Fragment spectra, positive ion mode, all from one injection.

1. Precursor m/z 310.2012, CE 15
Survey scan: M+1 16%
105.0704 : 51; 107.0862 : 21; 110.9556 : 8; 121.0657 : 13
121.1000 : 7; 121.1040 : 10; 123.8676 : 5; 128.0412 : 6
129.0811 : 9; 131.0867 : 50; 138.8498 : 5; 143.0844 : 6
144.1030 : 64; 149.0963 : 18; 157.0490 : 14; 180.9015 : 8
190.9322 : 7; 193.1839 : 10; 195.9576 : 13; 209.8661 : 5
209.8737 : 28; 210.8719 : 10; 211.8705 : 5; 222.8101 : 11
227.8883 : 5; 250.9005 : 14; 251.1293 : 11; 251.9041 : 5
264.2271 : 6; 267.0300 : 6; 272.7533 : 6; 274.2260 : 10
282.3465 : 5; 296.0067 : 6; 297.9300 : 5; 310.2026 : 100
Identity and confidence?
Peaks explained: 144.1030 C7H14NO2+, 131.0867 C10H11+, 105.0704 C8H9+. The ion is C17H28NO4+. Elutes at 6.1 min.

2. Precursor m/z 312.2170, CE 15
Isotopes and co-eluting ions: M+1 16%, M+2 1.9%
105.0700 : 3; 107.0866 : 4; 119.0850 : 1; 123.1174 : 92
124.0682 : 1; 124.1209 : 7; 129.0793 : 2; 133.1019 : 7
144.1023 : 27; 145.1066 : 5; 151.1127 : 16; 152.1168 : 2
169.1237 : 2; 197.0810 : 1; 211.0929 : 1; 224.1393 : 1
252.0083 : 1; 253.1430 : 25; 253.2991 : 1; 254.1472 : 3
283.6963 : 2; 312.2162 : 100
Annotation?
Fragment formulas: 253.1430 C14H21O4+, 151.1127 C10H15O+, 144.1023 C7H14NO2+, 123.1174 C9H15+. The ion is C17H30NO4+. Elutes at 6.0 min.
Structure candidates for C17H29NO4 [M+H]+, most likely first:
- 0.23 CC(C)=CCCC(C)=CC(=O)OC(CC(=O)[O-])C[N+](C)(C)C
- 0.77 something else

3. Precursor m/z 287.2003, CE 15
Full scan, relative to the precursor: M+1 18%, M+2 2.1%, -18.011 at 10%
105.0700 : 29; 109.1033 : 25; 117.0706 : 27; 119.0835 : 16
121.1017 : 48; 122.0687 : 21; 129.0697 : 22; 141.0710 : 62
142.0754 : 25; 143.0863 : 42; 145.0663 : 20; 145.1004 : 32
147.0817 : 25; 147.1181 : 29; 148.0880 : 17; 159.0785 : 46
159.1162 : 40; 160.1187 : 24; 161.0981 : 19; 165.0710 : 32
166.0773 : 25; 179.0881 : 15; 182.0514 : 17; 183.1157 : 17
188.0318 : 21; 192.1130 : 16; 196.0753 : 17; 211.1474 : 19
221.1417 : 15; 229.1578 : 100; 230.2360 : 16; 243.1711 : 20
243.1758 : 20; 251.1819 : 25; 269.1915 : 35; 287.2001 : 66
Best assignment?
Assigned ions: 229.1578 C16H21O+, 141.0710 C11H9+, 121.1017 C9H13+. The ion is C19H27O2+. Elutes at 6.5 min.

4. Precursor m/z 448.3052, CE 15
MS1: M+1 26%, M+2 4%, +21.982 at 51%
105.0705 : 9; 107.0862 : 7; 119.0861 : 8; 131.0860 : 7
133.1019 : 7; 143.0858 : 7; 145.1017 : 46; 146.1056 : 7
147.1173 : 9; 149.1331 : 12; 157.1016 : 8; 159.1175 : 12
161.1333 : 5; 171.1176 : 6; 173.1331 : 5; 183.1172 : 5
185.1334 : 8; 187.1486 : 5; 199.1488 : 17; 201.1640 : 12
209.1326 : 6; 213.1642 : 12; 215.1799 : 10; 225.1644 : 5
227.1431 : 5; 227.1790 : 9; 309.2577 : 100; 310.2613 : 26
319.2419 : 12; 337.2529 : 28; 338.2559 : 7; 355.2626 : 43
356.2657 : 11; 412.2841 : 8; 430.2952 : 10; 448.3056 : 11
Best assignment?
Main product ions: 355.2626 C24H35O2+, 309.2577 C23H33+, 145.1017 C11H13+. The ion is C26H42NO5+. Elutes at 7.2 min.

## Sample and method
Mass spectrometer: Waters SYNAPT G2-S
